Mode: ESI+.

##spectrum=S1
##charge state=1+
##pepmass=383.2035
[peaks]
55.0546 0.03 <C4H7+>
57.0339 0.02 <C3H5O+>
57.0703 0.04 <C4H9+>
60.0811 0.04
67.0545 0.08 <C5H7+>
69.0337 0.16 <C4H5O+>
69.0701 0.10 <C5H9+>
79.0543 0.10 <C6H7+>
81.0699 0.09 <C6H9+>
83.0856 0.02 <C6H11+>
85.0284 0.16 <C4H5O2+>
85.0648 0.13 <C5H9O+>
97.1011 0.08 <C7H13+>
103.0752 0.09 <C5H11O2+>
107.0854 0.20 <C8H11+>
109.1010 0.04 <C8H13+>
123.1166 0.04 <C9H15+>
125.0959 0.14 <C8H13O+>
129.0544 0.03 <C6H9O3+>
185.1170 0.22 <C10H17O3+>
203.1404 0.02 <C12H20NaO+>
207.0989 0.06 <C10H16NaO3+>
245.1381 0.02 <C12H21O5+>
263.1612 0.05 <C14H24NaO3+>
267.1198 0.03 <C12H20NaO5+>
323.1823 0.31 <C16H28NaO5+ (C2H4O2 lost)>
324.1857 0.03
383.2038 1.00 <C18H32NaO7+ precursor>
Interpretation: Likely formula C18H32O7 ([M+Na]+, ion C18H32NaO7+). Eluted at 340 s.

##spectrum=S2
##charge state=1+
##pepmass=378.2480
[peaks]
55.0183 0.01
55.0546 0.10 <C4H7+>
57.0339 0.04
57.0704 0.01
67.0545 0.14 <C5H7+>
69.0337 0.50 <C4H5O+>
69.0701 0.03
79.0543 0.25 <C6H7+>
81.0699 0.23 <C6H9+>
83.0491 0.03
83.0857 0.02
85.0648 0.49 <C5H9O+>
86.0681 0.01
91.0540 0.01
95.0854 0.03
97.1011 0.19 <C7H13+>
105.0696 0.01
107.0854 0.59 <C8H11+>
108.0888 0.02
125.0960 0.26 <C8H13O+>
126.0993 0.01
129.0544 0.09 <C6H9O3+>
185.1170 1.00 <C10H17O3+>
186.1202 0.05
227.1996 0.02
245.1380 0.19 <C12H21O5+>
246.1413 0.01
287.1485 0.02
Interpretation: Likely formula C18H32O7 ([M+NH4]+, ion C18H36NO7+). Eluted at 340 s.

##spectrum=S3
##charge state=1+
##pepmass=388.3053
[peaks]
60.0812 0.12 <C3H10N+>
69.0702 0.02
81.0699 0.01
83.0857 0.01
85.0284 1.00 <C4H5O2+>
86.0317 0.02
89.0597 0.09
95.0854 0.01
103.0388 0.04
109.1012 0.01
121.1013 0.01
133.0858 0.06
135.1167 0.01
144.1020 0.04 <C7H14NO2+>
145.0494 0.08 <C6H9O4+>
177.1120 0.02
191.1793 0.02
209.1905 0.02
227.2005 0.01
311.2214 0.02
329.2318 0.01
371.2263 0.01
388.3059 0.55 <C21H42NO5+ precursor>
Interpretation: acylcarnitine; CAR 14:0;O; C21H41NO5; [M+H]+. Eluted at 341 s.

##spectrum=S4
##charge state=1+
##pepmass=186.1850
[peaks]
56.9652 0.01
57.0703 0.31 <C4H9+>
58.0737 0.01
60.0449 0.01
69.0702 0.01
71.0857 0.14 <C5H11+>
73.0470 0.01
75.0262 0.01
84.0444 0.03
84.9596 0.02
85.1012 0.13 <C6H13+>
86.0963 0.01
88.0757 0.01
91.0573 0.02
93.0368 0.01
98.0599 0.01
102.0913 0.01
121.0644 0.01
124.0391 0.01
126.0549 0.07
128.1069 0.02 <C7H14NO+ (C4H10 lost)>
131.0853 0.01
140.1432 0.01
144.0654 0.02
145.1334 0.02
163.9628 0.01
168.0653 0.01
186.1851 1.00 <C11H24NO+ precursor>
Interpretation: The ion is C11H24NO+. Eluted at 345 s.

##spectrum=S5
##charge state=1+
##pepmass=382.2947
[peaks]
55.0546 0.04 <C4H7+>
57.0703 0.03 <C4H9+>
60.0812 0.24 <C3H10N+>
67.0545 0.04 <C5H7+>
69.0701 0.62 <C5H9+>
81.0699 0.10 <C6H9+>
83.0856 0.08 <C6H11+>
85.0284 1.00 <C4H5O2+>
95.0854 0.10 <C7H11+>
97.1011 0.07 <C7H13+>
107.0855 0.05
109.1011 0.24 <C8H13+>
111.1168 0.04 <C8H15+>
121.1011 0.05 <C9H13+>
123.1167 0.20 <C9H15+>
135.1166 0.04
139.1117 0.05
144.1018 0.06 <C7H14NO2+>
147.1168 0.06 <C11H15+>
153.1273 0.05
165.1273 0.03
171.1378 0.14
172.1411 0.08
203.1793 0.06 <C15H23+>
215.1798 0.03
241.1434 0.03
255.1588 0.04
382.2952 0.89 <C22H40NO4+ precursor>
Interpretation: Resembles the [M+H]+ spectrum of CAR 18:2 (m/z 424.3421); the precursor differs by -C3H6. That gives C22H39NO4 ([M+H]+). The formula is firmer than the structure. Eluted at 346 s.

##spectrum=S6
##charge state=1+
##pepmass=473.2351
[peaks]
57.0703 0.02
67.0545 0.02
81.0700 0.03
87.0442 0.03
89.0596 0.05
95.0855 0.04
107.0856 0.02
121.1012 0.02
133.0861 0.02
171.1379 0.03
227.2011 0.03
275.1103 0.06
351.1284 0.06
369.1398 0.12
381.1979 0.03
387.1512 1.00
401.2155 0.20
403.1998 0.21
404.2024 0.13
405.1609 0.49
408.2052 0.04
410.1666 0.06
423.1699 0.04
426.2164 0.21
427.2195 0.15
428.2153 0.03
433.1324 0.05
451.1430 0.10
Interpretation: Not annotated. Eluted at 347 s.

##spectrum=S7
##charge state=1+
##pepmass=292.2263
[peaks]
57.0703 0.02 <C4H9+ (*CCCC)>
71.0857 0.03 <C5H11+ (*CCCCC)>
81.0700 0.02 <C6H9+>
85.1012 0.02 <C6H13+ (*CCCCCC)>
93.0698 0.02 <C7H9+>
95.0855 0.02 <C7H11+>
121.0647 1.00 <C8H9O+ (*CCc1ccc(O)cc1)>
122.0680 0.03
138.0913 0.34 <C8H12NO+ (*NCCc1ccc(O)cc1)>
139.0946 0.01
155.1430 0.01 <C10H19O+ (*C(=O)CCCCCCCCC)>
292.2264 0.12 <C18H30NO2+ precursor>
Interpretation: N-[2-(4-hydroxyphenyl)ethyl]decanamide, C18H29NO2, [M+H]+, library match (level 2). SMILES CCCCCCCCCC(=O)NCCc1ccc(O)cc1. Eluted at 347 s.

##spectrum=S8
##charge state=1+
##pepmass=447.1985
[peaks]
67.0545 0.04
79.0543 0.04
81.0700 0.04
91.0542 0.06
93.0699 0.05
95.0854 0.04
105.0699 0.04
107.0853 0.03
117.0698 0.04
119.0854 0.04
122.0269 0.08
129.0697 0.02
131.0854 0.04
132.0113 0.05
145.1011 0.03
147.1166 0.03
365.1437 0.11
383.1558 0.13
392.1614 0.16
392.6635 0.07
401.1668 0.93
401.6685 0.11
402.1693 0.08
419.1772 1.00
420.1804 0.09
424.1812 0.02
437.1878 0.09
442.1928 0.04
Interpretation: Unknown. Eluted at 347 s.

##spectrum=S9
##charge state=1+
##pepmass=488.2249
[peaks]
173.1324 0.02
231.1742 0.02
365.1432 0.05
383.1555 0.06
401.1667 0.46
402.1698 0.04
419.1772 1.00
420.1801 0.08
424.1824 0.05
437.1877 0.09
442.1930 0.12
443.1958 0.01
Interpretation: Unknown. Eluted at 348 s.

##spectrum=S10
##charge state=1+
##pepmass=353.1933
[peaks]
57.0704 0.01
67.0546 0.02
79.0544 0.01
81.0699 0.04 <C6H9+>
83.0104 0.02 <C2H4NaO2+>
91.0542 0.01
93.0697 0.02
95.0854 0.07 <C7H11+>
105.0699 0.01
107.0853 0.02
109.1011 0.04 <C8H13+>
119.0855 0.02
121.1014 0.01
133.1014 0.01
145.1011 0.01
149.1329 0.01
151.1480 0.06 <C11H19+>
159.1168 0.01
171.1378 0.16 <C10H19O2+>
172.1410 0.03
175.1475 0.01
205.0905 0.01
215.1800 0.01
233.1510 0.07 <C13H22NaO2+>
293.1716 0.47 <C15H26NaO4+ (C2H4O2 lost)>
294.1750 0.03
312.1925 0.02
353.1931 1.00 <C17H30NaO6+ precursor>
Interpretation: Likely formula C17H30O6 ([M+Na]+, ion C17H30NaO6+). Eluted at 348 s.

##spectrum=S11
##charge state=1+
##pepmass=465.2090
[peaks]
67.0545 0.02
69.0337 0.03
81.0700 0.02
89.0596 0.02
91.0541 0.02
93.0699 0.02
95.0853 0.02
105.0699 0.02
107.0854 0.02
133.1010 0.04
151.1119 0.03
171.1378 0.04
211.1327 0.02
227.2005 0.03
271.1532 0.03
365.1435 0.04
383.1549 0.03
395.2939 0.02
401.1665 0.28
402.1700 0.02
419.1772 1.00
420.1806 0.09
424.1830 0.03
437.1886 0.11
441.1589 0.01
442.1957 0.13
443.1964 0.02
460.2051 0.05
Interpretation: Not annotated. Eluted at 348 s.

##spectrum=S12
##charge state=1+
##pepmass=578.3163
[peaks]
67.0545 0.10 <C5H7+>
69.0701 0.04
79.0543 0.12 <C6H7+>
81.0700 0.16 <C6H9+>
91.0541 0.19 <C7H7+>
93.0698 0.20 <C7H9+>
95.0854 0.18 <C7H11+>
105.0698 0.20 <C8H9+>
107.0854 0.18 <C8H11+>
109.1011 0.08 <C8H13+>
117.0698 0.23 <C9H9+>
119.0854 0.26 <C9H11+>
121.1011 0.15 <C9H13+>
131.0854 0.39 <C10H11+>
133.1010 0.21
135.1166 0.06 <C10H15+>
145.1011 0.56 <C11H13+>
147.1167 0.17 <C11H15+>
159.1167 0.45 <C12H15+>
173.1324 0.24 <C13H17+>
201.1635 1.00 <C15H21+>
202.1671 0.09
261.1844 0.49 <C17H25O2+>
262.1882 0.04
321.2052 0.09 <C19H29O4+>
381.2258 0.07 <C21H33O6+>
441.2464 0.04
447.3477 0.04
Interpretation: Likely formula C27H44O12 ([M+NH4]+, ion C27H48NO12+). Eluted at 348 s.

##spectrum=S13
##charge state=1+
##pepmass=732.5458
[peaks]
57.0339 0.09 <C3H5O+>
59.0495 1.00 <C3H7O+>
60.0528 0.01
87.0440 0.02
89.0596 0.02
97.0646 0.01
99.0804 0.03
101.0961 0.02
115.0753 0.06 <C6H11O2+>
117.0909 0.38 <C6H13O2+>
133.0856 0.01
157.1217 0.01
175.1327 0.13 <C9H19O3+>
199.1691 0.01
233.1744 0.04 <C12H25O4+>
401.1663 0.01
419.1772 0.02
447.3463 0.04
448.3490 0.01
Interpretation: PPG (12), CC(O)COC(C)COC(C)COC(C)COC(C)COC(C)COC(C)COC(C)COC(C)COC(C)COC(C)COC(C)CO; C36H74O13, [M+NH4]+. No standard was run. Eluted at 349 s.
Possible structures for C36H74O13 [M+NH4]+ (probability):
- PPG (12), CC(O)COC(C)COC(C)COC(C)COC(C)COC(C)COC(C)COC(C)COC(C)COC(C)COC(C)COC(C)CO 0.95
- other 0.05

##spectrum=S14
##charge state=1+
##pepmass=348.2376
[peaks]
55.0547 0.02
57.0703 0.03
67.0545 0.10 <C5H7+>
69.0701 0.05 <C5H9+>
77.0057 0.11
81.0699 0.34 <C6H9+>
83.0857 0.03
94.0320 0.10
95.0854 1.00 <C7H11+>
96.0887 0.03
97.1013 0.02
98.9755 0.02
99.0803 0.02
109.1011 0.37 <C8H13+>
110.1044 0.02
113.0960 0.02
116.9860 0.02
123.1164 0.02
151.1481 0.74 <C11H19+>
152.1512 0.03
156.0361 0.02
169.1584 0.04 <C11H21O+>
171.1381 0.03
207.1740 0.02
211.1691 0.08 <C13H23O2+>
271.1899 0.02
289.1768 0.11
348.2374 0.02 <C17H34NO6+ precursor>
Interpretation: Likely formula C17H30O6 ([M+NH4]+, ion C17H34NO6+). Eluted at 349 s.
Possible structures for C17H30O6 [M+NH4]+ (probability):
- (3,7-diacetyloxy-2,8-dimethylnonan-5-yl) acetate, CC(=O)OC(CC(OC(C)=O)C(C)C)CC(OC(C)=O)C(C)C 0.11
- 2,2-bis(acetyloxymethyl)nonyl acetate, CCCCCCCC(COC(C)=O)(COC(C)=O)COC(C)=O 0.04
- other 0.85

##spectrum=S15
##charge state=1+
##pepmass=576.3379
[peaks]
81.0700 0.31 <C6H9+>
85.0648 0.29 <C5H9O+>
91.0542 0.18 <C7H7+>
93.0699 0.26 <C7H9+>
95.0854 0.36 <C7H11+>
105.0698 0.26 <C8H9+>
107.0854 0.25 <C8H11+>
109.1012 0.19 <C8H13+>
117.0698 0.16 <C9H9+>
119.0854 0.36 <C9H11+>
121.1011 0.23 <C9H13+>
131.0855 0.29 <C10H11+>
133.1010 0.43
135.1166 0.17 <C10H15+>
145.1011 0.51 <C11H13+>
147.1167 0.33 <C11H15+>
157.1011 0.21 <C12H13+>
159.1168 0.48 <C12H15+>
161.1325 0.19 <C12H17+>
171.1168 0.27 <C13H15+>
173.1324 0.23 <C13H17+>
185.1323 0.52 <C14H17+>
199.1480 0.33 <C15H19+>
201.1635 1.00 <C15H21+>
241.1949 0.82 <C18H25+>
259.2051 0.77 <C18H27O+>
319.2260 0.42 <C20H31O3+>
379.2481 0.27 <C22H35O5+>
Interpretation: Likely formula C28H46O11 ([M+NH4]+, ion C28H50NO11+). Eluted at 350 s.

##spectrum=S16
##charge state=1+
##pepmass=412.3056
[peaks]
57.0703 0.02
60.0811 0.10 <C3H10N+>
67.0545 0.05 <C5H7+>
69.0701 0.03
71.0858 0.01
79.0543 0.03
81.0700 0.06 <C6H9+>
83.0855 0.02
85.0284 0.55 <C4H5O2+>
93.0698 0.05 <C7H9+>
95.0854 0.06 <C7H11+>
107.0855 0.04 <C8H11+>
109.1011 0.07 <C8H13+>
111.0802 0.02
119.0855 0.02
121.1010 0.12 <C9H13+>
123.1167 0.02
135.1166 0.06 <C10H15+>
144.1017 0.05 <C7H14NO2+>
145.0494 0.08 <C6H9O4+>
149.1322 0.03
167.0815 0.04
171.1375 0.01
191.1792 0.07 <C14H23+>
209.1901 0.02
371.1627 1.00
372.1660 0.14
412.3057 0.47 <C23H42NO5+ precursor>
Interpretation: acylcarnitine; CAR 16:2;O; C23H41NO5; [M+H]+. Eluted at 351 s.

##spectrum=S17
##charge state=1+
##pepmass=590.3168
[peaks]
57.0703 0.12 <C4H9+>
81.0700 0.18 <C6H9+>
87.0440 0.11 <C4H7O2+>
89.0597 0.44 <C4H9O2+>
91.0542 0.11 <C7H7+>
93.0698 0.18 <C7H9+>
95.0855 0.21 <C7H11+>
105.0698 0.18 <C8H9+>
107.0855 0.18 <C8H11+>
109.1009 0.12 <C8H13+>
117.0698 0.15 <C9H9+>
119.0856 0.20 <C9H11+>
121.1011 0.15 <C9H13+>
131.0855 0.26 <C10H11+>
133.0860 0.18
133.1010 0.22
145.1011 0.29 <C11H13+>
147.1166 0.21 <C11H15+>
159.1168 0.27 <C12H15+>
171.1168 0.13 <C13H15+>
173.1324 0.34 <C13H17+>
185.1319 0.11 <C14H17+>
213.1637 0.27 <C16H21+>
227.2004 0.69 <C14H27O2+>
237.1640 0.17 <C18H21+>
255.1743 0.16 <C18H23O+>
273.1844 1.00 <C18H25O2+>
333.2053 0.18 <C20H29O4+>
Interpretation: Likely formula C28H44O12 ([M+NH4]+, ion C28H48NO12+). Eluted at 351 s.

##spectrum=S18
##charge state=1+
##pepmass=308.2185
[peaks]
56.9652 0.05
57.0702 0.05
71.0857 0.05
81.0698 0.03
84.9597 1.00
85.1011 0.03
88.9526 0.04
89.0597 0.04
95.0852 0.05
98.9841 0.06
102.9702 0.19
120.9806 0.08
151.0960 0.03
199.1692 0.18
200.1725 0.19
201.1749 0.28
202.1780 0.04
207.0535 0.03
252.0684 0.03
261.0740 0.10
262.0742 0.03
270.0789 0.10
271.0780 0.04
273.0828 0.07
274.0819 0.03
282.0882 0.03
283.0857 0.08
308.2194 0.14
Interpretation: Unassigned. Eluted at 352 s.

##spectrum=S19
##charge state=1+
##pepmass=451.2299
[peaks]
55.0547 0.06 <C4H7+>
67.0545 0.05 <C5H7+>
81.0334 0.04 <C5H5O+>
81.0699 0.07 <C6H9+>
83.0491 0.11 <C5H7O+>
89.0598 0.06 <C4H9O2+>
93.0700 0.05 <C7H9+>
95.0854 0.10 <C7H11+>
101.0595 0.05 <C5H9O2+>
107.0853 0.04 <C8H11+>
109.1009 0.06 <C8H13+>
121.1010 0.05 <C9H13+>
133.1011 0.04
135.1163 0.05 <C10H15+>
137.0960 0.26 <C9H13O+>
171.1379 0.07 <C10H19O2+>
197.1169 0.04 <C11H17O3+>
227.2005 0.06 <C14H27O2+>
331.1875 0.26 <C18H28NaO4+>
391.2086 0.41 <C20H32NaO6+ (C2H4O2 lost)>
401.1653 0.05
404.1631 0.05
405.1585 0.14
419.1775 0.09
422.1767 0.05
423.1704 0.28
428.2108 0.04
451.2295 1.00 <C22H36NaO8+ precursor>
Interpretation: Likely formula C22H36O8 ([M+Na]+, ion C22H36NaO8+). Eluted at 352 s.

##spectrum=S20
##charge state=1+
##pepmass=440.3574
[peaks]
57.0339 0.02
57.0703 0.12 <C4H9+>
59.0495 1.00 <C3H7O+>
81.0700 0.03
85.0285 0.07 <C4H5O2+>
89.0597 0.06 <C4H9O2+>
91.0542 0.03
93.0698 0.03
95.0855 0.03
107.0855 0.02
115.1116 0.16 <C7H15O+>
117.0909 0.12 <C6H13O2+>
121.1007 0.02
171.1380 0.02
173.1536 0.25 <C10H21O2+>
177.1641 0.02
199.1692 0.09 <C12H23O2+>
299.2571 0.03
319.1866 0.03
320.1900 0.02
372.1654 0.07
379.2084 0.04
380.2111 0.04
385.1767 0.02
393.6786 0.06
394.1758 0.02
405.1881 0.02
423.3315 0.03
Interpretation: Likely formula C22H46O7 ([M+NH4]+, ion C22H50NO7+). Class: Organooxygen compounds. Eluted at 352 s.
Possible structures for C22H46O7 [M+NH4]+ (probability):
- CCCCOCC(C)OCC(C)OCC(C)OCC(C)OCC(C)OCC(C)O 0.09
- CCCCOC(C)COC(C)COC(C)COC(C)COC(C)COC(C)CO 0.07
- other 0.84

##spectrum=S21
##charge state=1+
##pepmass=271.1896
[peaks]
55.0546 0.02
67.0545 0.17 <C5H7+>
69.0337 0.07 <C4H5O+>
69.0701 0.04 <C5H9+>
79.0543 0.01
81.0700 0.34 <C6H9+>
83.0855 0.02
93.0699 0.01
95.0854 1.00 <C7H11+>
96.0887 0.03
99.0804 0.02
107.0854 0.01
109.1011 0.31 <C8H13+>
110.1043 0.01
133.1010 0.01
151.1480 0.21 <C11H19+>
152.1514 0.01
Interpretation: Likely formula C15H26O4 ([M+H]+, ion C15H27O4+). Eluted at 353 s.

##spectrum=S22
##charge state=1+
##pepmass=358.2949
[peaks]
57.0340 0.01
57.0703 0.04
60.0812 0.11 <C3H10N+>
71.0857 0.03
85.0284 1.00 <C4H5O2+>
85.1012 0.02
86.0318 0.02
95.0854 0.01
144.1018 0.02
197.1898 0.03
299.2208 0.08 <C17H31O4+ (C3H9N lost)>
358.2953 0.35 <C20H40NO4+ precursor>
Interpretation: Level 3: CAR 13:0 | C20H39NO4 | [M+H]+. Eluted at 353 s.

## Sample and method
Organism or sample type: Homo sapiens
MS platform: Q Exactive
Study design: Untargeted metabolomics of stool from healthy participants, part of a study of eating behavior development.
Extract: ethanol-water (9:1)
Material: stool
Method: C18 RP-UHPLC, Q Exactive, positive mode
Clinical group: healthy
Title: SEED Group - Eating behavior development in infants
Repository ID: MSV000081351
